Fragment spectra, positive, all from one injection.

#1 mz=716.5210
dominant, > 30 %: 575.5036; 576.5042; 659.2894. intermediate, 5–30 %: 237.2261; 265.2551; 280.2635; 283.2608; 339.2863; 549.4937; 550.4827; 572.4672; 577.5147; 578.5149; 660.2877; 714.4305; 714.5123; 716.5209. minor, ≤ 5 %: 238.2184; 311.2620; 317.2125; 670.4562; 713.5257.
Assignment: Fragments are those of a phosphatidylethanolamine. Mass fits PE 34:2, C39H74NO8P, as [M+H]+. RT 501 s.
Peaks:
  716.5209: precursor
  578.5149: C36H68NO4+
  575.5036: C37H67O4+
  572.4672: C36H62NO4+
  550.4827: C34H64NO4+
  280.2635: C18H34NO+

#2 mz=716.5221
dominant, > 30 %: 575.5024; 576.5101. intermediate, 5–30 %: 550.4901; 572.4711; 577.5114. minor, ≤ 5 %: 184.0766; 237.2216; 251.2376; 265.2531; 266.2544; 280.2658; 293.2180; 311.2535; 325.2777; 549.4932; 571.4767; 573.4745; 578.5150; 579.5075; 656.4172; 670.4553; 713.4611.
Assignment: [M+H]+ of PE 34:2, C39H74NO8P (rule-based lipid annotation). RT 528 s.
Peaks:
  576.5101: C33H71NO4P+
  575.5024: C37H67O4+
  237.2216: C16H29O+

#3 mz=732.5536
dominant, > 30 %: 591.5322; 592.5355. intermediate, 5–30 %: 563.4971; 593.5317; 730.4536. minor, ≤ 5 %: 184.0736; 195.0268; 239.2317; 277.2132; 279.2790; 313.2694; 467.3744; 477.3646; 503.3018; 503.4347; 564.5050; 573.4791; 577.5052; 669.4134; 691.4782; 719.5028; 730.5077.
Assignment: phosphatidylethanolamine; PE 35:1; C40H78NO8P; [M+H]+. RT 532 s.
Peaks:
  591.5322: C38H71O4+

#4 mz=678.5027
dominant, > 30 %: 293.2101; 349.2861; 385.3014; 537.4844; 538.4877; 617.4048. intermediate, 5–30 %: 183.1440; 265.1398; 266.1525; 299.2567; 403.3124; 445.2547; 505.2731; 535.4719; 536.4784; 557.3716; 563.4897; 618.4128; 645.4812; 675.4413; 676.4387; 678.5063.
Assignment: [M+H]+ of PE 31:0, C36H72NO8P (rule-based lipid annotation). RT 541 s.
Peaks:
  678.5063: precursor
  536.4784: C30H67NO4P+
  535.4719: C34H63O4+
  349.2861: C19H42O3P+
  299.2567: C18H35O3+
  293.2101: C18H29O3+

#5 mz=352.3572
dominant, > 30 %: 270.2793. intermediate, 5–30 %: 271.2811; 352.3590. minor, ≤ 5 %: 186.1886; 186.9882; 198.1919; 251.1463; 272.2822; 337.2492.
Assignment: Likely formula C23H45NO ([M+H]+, ion C23H46NO+). RT 565 s.
Peaks:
  352.3590: precursor
  270.2793: C17H36NO+
Ranked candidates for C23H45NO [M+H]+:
  N-cyclohexylheptadecanamide, CCCCCCCCCCCCCCCCC(=O)NC1CCCCC1: 0.25
  CCCCCCCCCCCCCCCC(=O)N(C)C1CCCCC1 (in silico): 0.04
  other: 0.71

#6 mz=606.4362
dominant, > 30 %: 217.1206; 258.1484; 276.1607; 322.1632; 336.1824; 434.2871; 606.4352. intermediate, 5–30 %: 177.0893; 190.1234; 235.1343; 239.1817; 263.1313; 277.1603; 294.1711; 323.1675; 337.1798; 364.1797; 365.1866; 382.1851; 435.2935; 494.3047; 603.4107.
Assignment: Unassigned. RT 565 s.

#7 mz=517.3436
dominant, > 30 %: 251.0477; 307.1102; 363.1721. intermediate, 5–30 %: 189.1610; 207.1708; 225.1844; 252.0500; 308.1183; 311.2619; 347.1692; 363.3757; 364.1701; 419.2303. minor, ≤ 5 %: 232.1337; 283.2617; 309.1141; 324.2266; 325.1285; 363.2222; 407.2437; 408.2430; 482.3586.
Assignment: Likely formula C31H49O4P ([M+H]+, ion C31H50O4P+). RT 591 s.
Peaks:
  363.1721: C20H28O4P+
  308.1183: C16H21O4P+•
  307.1102: C16H20O4P+
Ranked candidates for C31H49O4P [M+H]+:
  CC(C)OP(=O)(Oc1ccc(C(C)(C)C)cc1C(C)(C)C)Oc1ccc(C(C)(C)C)cc1C(C)(C)C (in silico): 0.14
  CCCOP(=O)(Oc1ccc(C(C)(C)C)cc1C(C)(C)C)Oc1ccc(C(C)(C)C)cc1C(C)(C)C (in silico): 0.06
  other: 0.80

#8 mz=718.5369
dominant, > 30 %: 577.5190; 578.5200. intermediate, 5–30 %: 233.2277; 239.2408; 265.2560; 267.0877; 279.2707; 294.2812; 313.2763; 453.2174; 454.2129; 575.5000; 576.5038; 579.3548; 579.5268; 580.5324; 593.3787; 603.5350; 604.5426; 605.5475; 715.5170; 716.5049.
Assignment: Lipid: PE 34:1 (C39H76NO8P, [M+H]+). Only the total of carbons and double bonds is known. RT 601 s.
Peaks:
  604.5426: C35H75NO4P+
  577.5190: C37H69O4+
  313.2763: C22H35N+•

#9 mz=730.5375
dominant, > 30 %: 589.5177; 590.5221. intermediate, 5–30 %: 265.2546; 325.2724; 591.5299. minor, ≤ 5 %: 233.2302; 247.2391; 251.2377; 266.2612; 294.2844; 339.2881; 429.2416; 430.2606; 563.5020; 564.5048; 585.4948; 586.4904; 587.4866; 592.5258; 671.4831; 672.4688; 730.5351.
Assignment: PE 35:2, C40H76NO8P, [M+H]+; phosphatidylethanolamine by its class-specific fragments. Only the total of carbons and double bonds is known. RT 602 s.
Peaks:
  730.5351: precursor
  589.5177: C38H69O4+
  339.2881: C21H39O3+
  325.2724: C20H37O3+

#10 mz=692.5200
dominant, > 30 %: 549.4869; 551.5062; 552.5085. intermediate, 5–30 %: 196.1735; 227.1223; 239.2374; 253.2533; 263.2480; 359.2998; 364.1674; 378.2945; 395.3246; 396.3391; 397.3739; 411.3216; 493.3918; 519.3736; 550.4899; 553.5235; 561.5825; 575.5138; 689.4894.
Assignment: Level 3: PE 32:0 | C37H74NO8P | [M+H]+. RT 607 s.
Peaks:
  575.5138: C34H72O4P+
  549.4869: C35H65O4+
  411.3216: C21H48O5P+
  253.2533: C17H33O+
  239.2374: C16H31O+

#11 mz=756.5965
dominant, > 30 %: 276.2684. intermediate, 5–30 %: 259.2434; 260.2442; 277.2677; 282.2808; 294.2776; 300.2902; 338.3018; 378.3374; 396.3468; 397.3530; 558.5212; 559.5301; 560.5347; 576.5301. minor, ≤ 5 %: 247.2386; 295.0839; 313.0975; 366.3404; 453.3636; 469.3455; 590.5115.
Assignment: Likely formula C43H81NO9 ([M+H]+, ion C43H82NO9+). RT 614 s.
Peaks:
  559.5301: C34H71O5+
  396.3468: C24H46NO3+
  378.3374: C24H44NO2+
  300.2902: C18H38NO2+
  294.2776: C19H36NO+
  276.2684: C19H34N+

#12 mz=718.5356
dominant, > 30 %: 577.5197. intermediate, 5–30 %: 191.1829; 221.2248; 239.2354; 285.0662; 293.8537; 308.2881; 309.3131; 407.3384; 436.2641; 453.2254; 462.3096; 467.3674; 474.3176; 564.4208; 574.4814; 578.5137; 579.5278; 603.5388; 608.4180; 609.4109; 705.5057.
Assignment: Level 3: PE 34:1 | C39H76NO8P | [M+H]+. Sum composition; the individual chains are not resolved. RT 649 s.
Peaks:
  578.5137: C36H68NO4+
  577.5197: C37H69O4+
  574.4814: C36H64NO4+
  474.3176: C21H49NO8P+

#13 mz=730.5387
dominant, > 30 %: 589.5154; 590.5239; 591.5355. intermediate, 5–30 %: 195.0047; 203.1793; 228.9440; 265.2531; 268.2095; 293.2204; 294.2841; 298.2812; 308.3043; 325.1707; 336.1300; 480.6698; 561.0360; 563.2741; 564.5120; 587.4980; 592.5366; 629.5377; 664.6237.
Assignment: Lipid: PE 35:2 (C40H76NO8P, [M+H]+). Sum composition; the individual chains are not resolved. RT 731 s.
Peaks:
  591.5355: C38H71O4+
  590.5239: C34H73NO4P+
  265.2531: C18H33O+
  203.1793: C15H23+
  195.0047: C5H8O6P+

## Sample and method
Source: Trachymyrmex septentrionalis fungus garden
Acquired on: maXis
Material: fungus garden
Extract: dichloromethane/methanol
Method: C18 reversed phase, ESI, maXis Q-TOF
Data set: NSF T septentrionalis Fungus Gardens Extracts 01
